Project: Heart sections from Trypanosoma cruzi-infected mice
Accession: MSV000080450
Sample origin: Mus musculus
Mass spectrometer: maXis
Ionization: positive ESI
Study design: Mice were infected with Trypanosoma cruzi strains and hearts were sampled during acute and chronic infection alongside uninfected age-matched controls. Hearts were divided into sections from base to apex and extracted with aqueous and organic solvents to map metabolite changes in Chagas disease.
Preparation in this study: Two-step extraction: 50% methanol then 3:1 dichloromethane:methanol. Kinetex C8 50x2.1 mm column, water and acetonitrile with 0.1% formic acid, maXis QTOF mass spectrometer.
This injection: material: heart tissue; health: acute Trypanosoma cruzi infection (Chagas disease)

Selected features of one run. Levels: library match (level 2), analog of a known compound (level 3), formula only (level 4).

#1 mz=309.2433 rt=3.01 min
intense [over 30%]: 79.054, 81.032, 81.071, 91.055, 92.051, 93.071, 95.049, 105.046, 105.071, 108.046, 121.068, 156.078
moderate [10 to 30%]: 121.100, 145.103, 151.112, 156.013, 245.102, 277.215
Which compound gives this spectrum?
Fragment formulas: 93.071 C7H9+, 81.071 C6H9+, 79.054 C6H7+. The ion is C19H33O3+.

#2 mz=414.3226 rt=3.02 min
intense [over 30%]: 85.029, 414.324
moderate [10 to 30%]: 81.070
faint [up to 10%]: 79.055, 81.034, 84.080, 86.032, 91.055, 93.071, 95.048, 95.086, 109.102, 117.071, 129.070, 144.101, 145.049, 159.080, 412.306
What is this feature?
Fragment formulas: 144.101 C7H14NO2+, 95.086 C7H11+, 85.029 C4H5O2+, 84.080 C5H10N+, 81.070 C6H9+, 79.055 C6H7+. Level 3: CAR 16:1;O | C23H43NO5 | [M+H]+.

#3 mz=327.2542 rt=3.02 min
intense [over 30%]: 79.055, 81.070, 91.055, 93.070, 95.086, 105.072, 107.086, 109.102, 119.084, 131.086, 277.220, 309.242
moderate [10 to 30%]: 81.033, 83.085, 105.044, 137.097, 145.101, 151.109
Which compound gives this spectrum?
Fragment formulas: 109.102 C8H13+, 95.086 C7H11+, 93.070 C7H9+, 91.055 C7H7+, 81.070 C6H9+, 79.055 C6H7+. The ion is C19H35O4+.

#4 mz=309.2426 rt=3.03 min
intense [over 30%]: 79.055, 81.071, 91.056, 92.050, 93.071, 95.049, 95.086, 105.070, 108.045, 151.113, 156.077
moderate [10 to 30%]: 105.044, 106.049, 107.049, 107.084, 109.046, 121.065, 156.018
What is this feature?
Fragment formulas: 93.071 C7H9+, 91.056 C7H7+, 81.071 C6H9+, 79.055 C6H7+. The ion is C19H33O3+.

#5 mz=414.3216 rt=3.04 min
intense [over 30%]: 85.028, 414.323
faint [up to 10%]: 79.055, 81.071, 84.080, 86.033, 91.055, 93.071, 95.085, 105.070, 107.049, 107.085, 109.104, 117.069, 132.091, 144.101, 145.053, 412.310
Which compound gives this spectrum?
Main product ions: 85.028 C4H5O2+, 81.071 C6H9+, 79.055 C6H7+. CAR 16:1;O, C23H43NO5, [M+H]+; acylcarnitine by its class-specific fragments.

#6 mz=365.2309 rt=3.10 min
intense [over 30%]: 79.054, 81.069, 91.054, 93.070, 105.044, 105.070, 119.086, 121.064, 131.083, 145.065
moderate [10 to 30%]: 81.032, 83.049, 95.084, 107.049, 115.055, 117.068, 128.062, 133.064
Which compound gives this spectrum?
Main product ions: 121.064 C8H9O+, 105.070 C8H9+, 93.070 C7H9+, 91.054 C7H7+, 81.069 C6H9+, 79.054 C6H7+. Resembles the [M+H-H2O]+ spectrum of 15-keto Prostaglandin E1 (CCCCCC(=O)C=CC1C(O)CC(=O)C1CCCCCCC(=O)O, m/z 335.2217); the precursor differs by +CH2O. That gives C21H33O5+. Treat the relationship as a lead only.

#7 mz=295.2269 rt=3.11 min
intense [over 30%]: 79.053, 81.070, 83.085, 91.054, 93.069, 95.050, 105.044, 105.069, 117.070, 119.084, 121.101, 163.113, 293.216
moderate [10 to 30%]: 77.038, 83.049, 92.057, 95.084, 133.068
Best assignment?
Peaks explained: 93.069 C7H9+, 79.053 C6H7+. The ion is C18H31O3+.

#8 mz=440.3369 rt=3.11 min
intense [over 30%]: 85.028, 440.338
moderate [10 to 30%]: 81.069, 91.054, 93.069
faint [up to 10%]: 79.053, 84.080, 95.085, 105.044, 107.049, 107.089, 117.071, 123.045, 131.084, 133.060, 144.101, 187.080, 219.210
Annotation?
Fragments: 144.101 C7H14NO2+, 131.084 C10H11+, 93.069 C7H9+, 91.054 C7H7+, 85.028 C4H5O2+, 81.069 C6H9+. Level 3: CAR 18:2;O | C25H45NO5 | [M+H]+.

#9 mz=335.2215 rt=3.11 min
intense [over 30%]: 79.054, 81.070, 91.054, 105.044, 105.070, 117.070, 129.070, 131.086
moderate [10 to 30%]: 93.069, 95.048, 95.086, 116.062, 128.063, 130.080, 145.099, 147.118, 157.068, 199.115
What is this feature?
Peaks explained: 129.070 C10H9+, 117.070 C9H9+, 105.070 C8H9+, 91.054 C7H7+, 81.070 C6H9+, 79.054 C6H7+. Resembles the [M+H-H2O]+ spectrum of 13,14-dihydro-15-keto Prostaglandin D1 (CCCCCC(=O)CCC1C(=O)CC(O)C1CCCCCCC(=O)O, m/z 337.2373); the precursor differs by -H2. That gives C20H31O4+. The scaffold is a hypothesis.

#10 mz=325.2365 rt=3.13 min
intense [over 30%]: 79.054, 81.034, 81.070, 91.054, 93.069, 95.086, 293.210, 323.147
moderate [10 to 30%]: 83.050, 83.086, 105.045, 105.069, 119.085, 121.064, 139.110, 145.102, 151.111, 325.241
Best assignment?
Main product ions: 293.210 C18H29O3+, 93.069 C7H9+, 91.054 C7H7+, 81.070 C6H9+, 81.034 C5H5O+, 79.054 C6H7+. The ion is C19H33O4+.

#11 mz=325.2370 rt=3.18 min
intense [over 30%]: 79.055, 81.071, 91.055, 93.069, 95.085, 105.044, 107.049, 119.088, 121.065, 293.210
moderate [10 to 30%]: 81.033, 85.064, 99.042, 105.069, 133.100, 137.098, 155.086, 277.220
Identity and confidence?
Main product ions: 121.065 C8H9O+, 95.085 C7H11+, 79.055 C6H7+. The ion is C19H33O4+.

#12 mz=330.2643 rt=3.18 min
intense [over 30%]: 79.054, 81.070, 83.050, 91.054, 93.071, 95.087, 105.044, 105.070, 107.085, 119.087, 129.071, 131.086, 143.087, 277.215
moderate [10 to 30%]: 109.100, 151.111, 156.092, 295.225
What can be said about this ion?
Main product ions: 131.086 C10H11+, 105.070 C8H9+, 93.071 C7H9+, 91.054 C7H7+, 81.070 C6H9+, 79.054 C6H7+. C18H36NO4+; most likely C18H32O4 as [M+NH4]+. No structure assigned.

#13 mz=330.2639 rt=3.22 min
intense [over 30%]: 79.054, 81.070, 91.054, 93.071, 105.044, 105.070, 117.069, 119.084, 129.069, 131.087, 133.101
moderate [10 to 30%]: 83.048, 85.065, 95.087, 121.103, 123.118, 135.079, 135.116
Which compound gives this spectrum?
Fragments: 81.070 C6H9+, 79.054 C6H7+. C18H36NO4+; most likely C18H32O4 as [M+NH4]+. No structure assigned.

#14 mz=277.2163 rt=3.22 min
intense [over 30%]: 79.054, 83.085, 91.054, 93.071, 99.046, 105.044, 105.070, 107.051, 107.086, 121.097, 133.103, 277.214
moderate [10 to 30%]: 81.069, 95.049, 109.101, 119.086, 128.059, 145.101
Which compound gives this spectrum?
Fragments: 105.070 C8H9+, 91.054 C7H7+, 79.054 C6H7+. The ion is C18H29O2+.

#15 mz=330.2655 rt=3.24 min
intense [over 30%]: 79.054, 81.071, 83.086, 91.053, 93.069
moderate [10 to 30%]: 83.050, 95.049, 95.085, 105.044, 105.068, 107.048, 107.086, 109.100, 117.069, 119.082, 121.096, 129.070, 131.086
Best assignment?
Fragments: 93.069 C7H9+, 91.053 C7H7+, 81.071 C6H9+. C18H36NO4+; most likely C18H32O4 as [M+NH4]+. No structure assigned.

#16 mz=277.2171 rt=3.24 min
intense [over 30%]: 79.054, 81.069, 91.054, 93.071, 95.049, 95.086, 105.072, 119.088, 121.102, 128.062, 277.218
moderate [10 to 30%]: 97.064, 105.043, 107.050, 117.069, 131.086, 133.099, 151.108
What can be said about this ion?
Fragments: 93.071 C7H9+, 91.054 C7H7+, 79.054 C6H7+. The ion is C18H29O2+.

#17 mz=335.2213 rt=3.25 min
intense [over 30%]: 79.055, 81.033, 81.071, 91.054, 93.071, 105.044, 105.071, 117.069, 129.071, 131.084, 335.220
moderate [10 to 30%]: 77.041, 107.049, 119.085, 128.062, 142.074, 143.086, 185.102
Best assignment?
Peaks explained: 105.071 C8H9+, 93.071 C7H9+, 91.054 C7H7+, 81.071 C6H9+, 81.033 C5H5O+, 79.055 C6H7+. The ion is C20H31O4+.

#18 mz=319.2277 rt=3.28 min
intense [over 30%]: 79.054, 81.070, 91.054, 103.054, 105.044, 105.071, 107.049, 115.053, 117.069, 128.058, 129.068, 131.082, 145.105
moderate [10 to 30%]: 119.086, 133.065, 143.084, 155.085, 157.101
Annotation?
Assigned ions: 91.054 C7H7+, 79.054 C6H7+. The ion is C20H31O3+.

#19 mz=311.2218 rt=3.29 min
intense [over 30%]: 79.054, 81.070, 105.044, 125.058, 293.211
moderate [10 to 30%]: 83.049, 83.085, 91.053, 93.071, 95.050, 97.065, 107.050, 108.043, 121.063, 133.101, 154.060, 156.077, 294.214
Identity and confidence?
Main product ions: 293.211 C18H29O3+, 79.054 C6H7+. The ion is C18H31O4+.

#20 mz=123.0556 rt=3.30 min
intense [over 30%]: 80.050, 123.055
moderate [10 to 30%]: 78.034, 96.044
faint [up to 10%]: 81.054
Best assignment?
The ion is C6H7N2O+. Likely class: Pyridines and derivatives.

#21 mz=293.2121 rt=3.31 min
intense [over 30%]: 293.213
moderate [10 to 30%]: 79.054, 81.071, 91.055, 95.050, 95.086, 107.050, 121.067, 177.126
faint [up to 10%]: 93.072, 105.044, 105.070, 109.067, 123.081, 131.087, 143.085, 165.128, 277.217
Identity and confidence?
Main product ions: 107.050 C7H7O+, 95.086 C7H11+, 95.050 C6H7O+, 91.055 C7H7+, 81.071 C6H9+, 79.054 C6H7+. The ion is C18H29O3+.
Structure candidates for C18H28O3 [M+H]+, most likely first: FA 18:4+1O, CCC=CCC1C(=O)C=CC1CCCCCCCC(=O)O 15% | other 85%

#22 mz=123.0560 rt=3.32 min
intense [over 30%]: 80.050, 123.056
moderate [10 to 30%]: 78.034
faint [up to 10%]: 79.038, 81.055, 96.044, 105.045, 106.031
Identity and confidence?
Fragment formulas: 96.044 C5H6NO+, 80.050 C5H6N+, 78.034 C5H4N+. Nicotinamide, NC(=O)c1cccnc1; C6H6N2O, [M+H]+. No standard was run.
Structure candidates for C6H6N2O [M+H]+, most likely first: Nicotinamide, NC(=O)c1cccnc1 91% | other 9%

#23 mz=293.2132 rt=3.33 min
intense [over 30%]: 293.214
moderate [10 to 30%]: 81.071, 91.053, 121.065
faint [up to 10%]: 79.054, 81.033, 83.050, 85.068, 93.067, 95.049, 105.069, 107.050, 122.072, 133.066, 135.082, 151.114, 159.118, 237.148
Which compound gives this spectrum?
Fragments: 121.065 C8H9O+, 91.053 C7H7+, 81.071 C6H9+, 79.054 C6H7+. The ion is C18H29O3+.
Structure candidates for C18H28O3 [M+H]+, most likely first: FA 18:4+1O, CCC=CCC1C(=O)C=CC1CCCCCCCC(=O)O 15% | other 85%

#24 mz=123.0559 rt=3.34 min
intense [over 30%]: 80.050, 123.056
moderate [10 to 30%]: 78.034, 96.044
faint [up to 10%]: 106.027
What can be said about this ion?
Main product ions: 96.044 C5H6NO+, 80.050 C5H6N+, 78.034 C5H4N+. Nicotinamide, NC(=O)c1cccnc1; C6H6N2O, [M+H]+. No standard was run. Likely class: Pyridines and derivatives.
Structure candidates for C6H6N2O [M+H]+, most likely first: Nicotinamide, NC(=O)c1cccnc1 91% | other 9%

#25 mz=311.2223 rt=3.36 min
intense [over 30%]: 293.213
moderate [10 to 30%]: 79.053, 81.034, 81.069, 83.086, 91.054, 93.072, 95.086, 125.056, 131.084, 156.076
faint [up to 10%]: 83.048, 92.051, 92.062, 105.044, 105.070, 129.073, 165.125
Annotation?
Main product ions: 293.213 C18H29O3+, 131.084 C10H11+, 91.054 C7H7+. The ion is C18H31O4+.

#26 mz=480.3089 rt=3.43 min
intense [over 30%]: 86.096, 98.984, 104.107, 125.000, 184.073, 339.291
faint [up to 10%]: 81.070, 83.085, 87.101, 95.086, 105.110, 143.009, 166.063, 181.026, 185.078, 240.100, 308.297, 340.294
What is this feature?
Fragment formulas: 184.073 C5H15NO4P+, 125.000 C2H6O4P+, 104.107 C5H14NO+, 86.096 C5H12N+. The ion is C23H47NO7P+. Likely class: Glycerophospholipids.

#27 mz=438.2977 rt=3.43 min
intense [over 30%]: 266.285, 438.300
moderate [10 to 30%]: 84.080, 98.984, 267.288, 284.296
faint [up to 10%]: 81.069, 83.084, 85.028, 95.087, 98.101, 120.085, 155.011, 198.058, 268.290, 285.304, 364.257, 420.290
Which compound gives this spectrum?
Level 3: C21H44NO6P | [M+H]+ | LPE O-16:1 or isomer.

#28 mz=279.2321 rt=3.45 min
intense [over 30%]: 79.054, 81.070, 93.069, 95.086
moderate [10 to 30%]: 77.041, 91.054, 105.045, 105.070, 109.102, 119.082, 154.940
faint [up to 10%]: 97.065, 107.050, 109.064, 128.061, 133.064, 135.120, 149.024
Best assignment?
Assigned ions: 109.102 C8H13+, 95.086 C7H11+, 93.069 C7H9+, 91.054 C7H7+, 81.070 C6H9+, 79.054 C6H7+. The ion is C18H31O2+.

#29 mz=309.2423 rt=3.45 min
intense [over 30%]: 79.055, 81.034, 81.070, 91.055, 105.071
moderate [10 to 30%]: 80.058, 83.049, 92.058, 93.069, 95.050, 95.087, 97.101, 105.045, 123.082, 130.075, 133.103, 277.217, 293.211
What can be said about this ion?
The ion is C19H33O3+. Likely class: Fatty Acyls.
